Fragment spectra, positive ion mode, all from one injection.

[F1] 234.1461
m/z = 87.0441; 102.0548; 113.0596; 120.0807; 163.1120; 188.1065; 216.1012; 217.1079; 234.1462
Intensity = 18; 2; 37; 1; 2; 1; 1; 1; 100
The ion is C12H21NNaO2+. Another ion of the same compound would help confirm this. Elutes at 3.0 min.
Annotated peaks: 234.1462 precursor | 163.1120 C11H15O+ | 113.0596 C6H9O2+ | 102.0548 C4H8NO2+ | 87.0441 C4H7O2+

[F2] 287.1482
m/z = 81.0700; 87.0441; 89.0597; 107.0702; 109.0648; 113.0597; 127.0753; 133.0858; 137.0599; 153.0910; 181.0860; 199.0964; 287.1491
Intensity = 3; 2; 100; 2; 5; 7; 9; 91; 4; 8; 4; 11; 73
The ion is best explained as C14H23O6+. Elutes at 3.2 min.
Annotated peaks: 287.1491 precursor | 199.0964 C10H15O4+ | 181.0860 C10H13O3+ | 153.0910 C9H13O2+ | 133.0858 C6H13O3+ | 127.0753 C7H11O2+ | 113.0597 C6H9O2+ | 109.0648 C7H9O+ | 89.0597 C4H9O2+

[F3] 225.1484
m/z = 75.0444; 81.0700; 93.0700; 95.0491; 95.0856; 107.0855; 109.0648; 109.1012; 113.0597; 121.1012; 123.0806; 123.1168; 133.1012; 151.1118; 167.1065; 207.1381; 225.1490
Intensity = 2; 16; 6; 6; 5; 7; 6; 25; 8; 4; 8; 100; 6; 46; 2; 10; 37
Level 3: related to the [M+H]+ ion of Geranic acid, CC(C)=CCCC(C)=CC(=O)O, with +C3H4O (+56.0262 Da). (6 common, 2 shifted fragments) That gives C13H20O3 ([M+H]+). The link is tentative. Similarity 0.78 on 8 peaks. Elutes at 3.7 min.
Annotated peaks: 225.1490 precursor | 207.1381 C13H19O2+ | 151.1118 C10H15O+ | 123.1168 C9H15+ | 109.1012 C8H13+ | 109.0648 C7H9O+ | 107.0855 C8H11+ | 95.0856 C7H11+ | 81.0700 C6H9+

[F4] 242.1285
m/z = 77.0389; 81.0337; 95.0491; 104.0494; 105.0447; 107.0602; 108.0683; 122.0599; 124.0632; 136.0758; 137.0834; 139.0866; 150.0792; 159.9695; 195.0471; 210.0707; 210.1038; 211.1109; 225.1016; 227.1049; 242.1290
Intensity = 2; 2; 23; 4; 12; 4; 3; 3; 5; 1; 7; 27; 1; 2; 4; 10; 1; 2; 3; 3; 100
Ion C14H16N3O+, likely [M+H]+ of C14H15N3O; structure open. Elutes at 4.6 min.
Annotated peaks: 242.1290 precursor | 227.1049 C13H13N3O+• | 225.1016 C14H13N2O+ | 139.0866 C7H11N2O+ | 137.0834 C8H11NO+• | 136.0758 C8H10NO+ | 124.0632 C6H8N2O+• | 122.0599 C7H8NO+ | 108.0683 C6H8N2+• | 107.0602 C6H7N2+ | 105.0447 C6H5N2+ | 104.0494 C7H6N+ | 95.0491 C6H7O+ | 81.0337 C5H5O+ | 77.0389 C6H5+
Possible structures for C14H15N3O [M+H]+ (probability): 0.46 2-methoxy-5-methyl-4-phenyldiazenylaniline, COc1cc(N=Nc2ccccc2)c(C)cc1N | 0.09 5-methoxy-2-methyl-4-phenyldiazenylaniline, COc1cc(N)c(C)cc1N=Nc1ccccc1 | 0.04 5-methoxy-2-methyl-3-phenyldiazenylaniline, COc1cc(N)c(C)c(N=Nc2ccccc2)c1 | 0.41 other

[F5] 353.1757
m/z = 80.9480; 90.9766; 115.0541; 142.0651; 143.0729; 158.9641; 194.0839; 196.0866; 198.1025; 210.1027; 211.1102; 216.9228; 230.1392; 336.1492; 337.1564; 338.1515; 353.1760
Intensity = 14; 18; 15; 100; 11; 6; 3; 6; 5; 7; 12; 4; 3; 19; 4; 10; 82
Ion C23H21N4+, likely [M+H]+ of C23H20N4; structure open. Elutes at 6.2 min.
Annotated peaks: 353.1760 precursor | 336.1492 C23H18N3+ | 211.1102 C13H13N3+• | 210.1027 C13H12N3+ | 198.1025 C12H12N3+ | 196.0866 C12H10N3+ | 143.0729 C10H9N+• | 142.0651 C10H8N+ | 115.0541 C9H7+
Possible structures for C23H20N4 [M+H]+ (probability): 0.07 NC(=NCc1ccc2ncccc2c1)Nc1ccc2cccc3c2c1CC3 | 0.06 N#CC1(Nc2nc3c(c(-c4ccccc4)n2)CCC3)CC1c1ccccc1 | 0.03 NC(=NCc1ccc2ncccc2c1)Nc1ccc2c3c(cccc13)CC2 | 0.84 other

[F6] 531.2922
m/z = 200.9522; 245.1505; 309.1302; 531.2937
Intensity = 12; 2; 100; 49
The ion is C28H44NaO8+. Elutes at 6.4 min.
Annotated peaks: 531.2937 precursor | 309.1302 C14H22NaO6+

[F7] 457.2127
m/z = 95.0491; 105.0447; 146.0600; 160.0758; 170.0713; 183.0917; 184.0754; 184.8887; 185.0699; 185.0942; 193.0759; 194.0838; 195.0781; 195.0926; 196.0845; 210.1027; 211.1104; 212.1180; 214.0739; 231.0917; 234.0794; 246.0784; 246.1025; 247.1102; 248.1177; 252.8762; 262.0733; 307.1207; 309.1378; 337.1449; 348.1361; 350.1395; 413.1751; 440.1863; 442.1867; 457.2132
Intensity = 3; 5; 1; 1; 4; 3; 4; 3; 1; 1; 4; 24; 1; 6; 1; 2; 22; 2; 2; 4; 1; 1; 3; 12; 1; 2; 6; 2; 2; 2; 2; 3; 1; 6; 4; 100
Formula C29H24N6, ion [M+H]+. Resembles Sudan Black B (CC1(C)Nc2cccc3c(N=Nc4ccc(N=Nc5ccccc5)c5ccccc45)ccc(c23)N1) but not peak for peak; possibly an isomer. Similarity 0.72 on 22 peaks. Elutes at 6.6 min.
Annotated peaks: 457.2132 precursor | 440.1863 C29H22N5+ | 413.1751 C28H21N4+ | 350.1395 C22H16N5+ | 337.1449 C22H17N4+ | 309.1378 C22H17N2+ | 248.1177 C16H14N3+ | 247.1102 C16H13N3+• | 246.1025 C16H12N3+ | 231.0917 C16H11N2+ | 212.1180 C13H14N3+ | 211.1104 C13H13N3+• | 210.1027 C13H12N3+ | 195.0926 C13H11N2+ | 194.0838 C13H10N2+• | 193.0759 C13H9N2+ | 183.0917 C12H11N2+ | 170.0713 C10H8N3+ | 105.0447 C6H5N2+

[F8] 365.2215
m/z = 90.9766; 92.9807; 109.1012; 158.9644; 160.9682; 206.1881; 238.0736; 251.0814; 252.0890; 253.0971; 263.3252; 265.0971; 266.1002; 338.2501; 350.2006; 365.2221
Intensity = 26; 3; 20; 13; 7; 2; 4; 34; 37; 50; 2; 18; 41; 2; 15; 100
Ion C23H29N2O2+, likely [M+H]+ of C23H28N2O2; structure open. Elutes at 6.9 min.
Annotated peaks: 365.2221 precursor | 265.0971 C16H13N2O2+ | 253.0971 C15H13N2O2+ | 252.0890 C15H12N2O2+• | 251.0814 C15H11N2O2+ | 109.1012 C8H13+
Possible structures for C23H28N2O2 [M+H]+ (probability): 0.47 1-(methylamino)-4-(octylamino)anthracene-9,10-dione, CCCCCCCCNc1ccc(NC)c2c1C(=O)c1ccccc1C2=O | 0.18 1-(2-ethylhexylamino)-4-(methylamino)anthracene-9,10-dione, CCCCC(CC)CNc1ccc(NC)c2c1C(=O)c1ccccc1C2=O | 0.35 other

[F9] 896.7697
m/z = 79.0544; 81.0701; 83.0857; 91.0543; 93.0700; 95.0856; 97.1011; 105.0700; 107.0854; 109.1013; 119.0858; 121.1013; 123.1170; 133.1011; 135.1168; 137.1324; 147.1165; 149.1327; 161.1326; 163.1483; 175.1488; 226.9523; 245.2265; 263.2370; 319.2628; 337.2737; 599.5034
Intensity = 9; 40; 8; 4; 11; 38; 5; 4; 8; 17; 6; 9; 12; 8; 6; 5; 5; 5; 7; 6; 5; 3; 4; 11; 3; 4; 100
[M+NH4]+ of TG 54:6, C57H98O6 (rule-based lipid annotation). Only the total of carbons and double bonds is known. Elutes at 8.8 min.
Annotated peaks: 599.5034 C39H67O4+ | 263.2370 C18H31O+ | 175.1488 C13H19+ | 163.1483 C12H19+ | 161.1326 C12H17+ | 149.1327 C11H17+ | 147.1165 C11H15+ | 137.1324 C10H17+ | 135.1168 C10H15+ | 133.1011 C10H13+ | 123.1170 C9H15+ | 121.1013 C9H13+ | 119.0858 C9H11+ | 109.1013 C8H13+ | 107.0854 C8H11+ | 105.0700 C8H9+ | 97.1011 C7H13+ | 95.0856 C7H11+ | 93.0700 C7H9+ | 91.0543 C7H7+ | 83.0857 C6H11+ | 81.0701 C6H9+ | 79.0544 C6H7+

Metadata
Source: Homo sapiens
Acquired on: Q Exactive
Sample: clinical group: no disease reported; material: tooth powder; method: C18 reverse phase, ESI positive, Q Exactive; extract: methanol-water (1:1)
Data set: phase2 1000 teeth
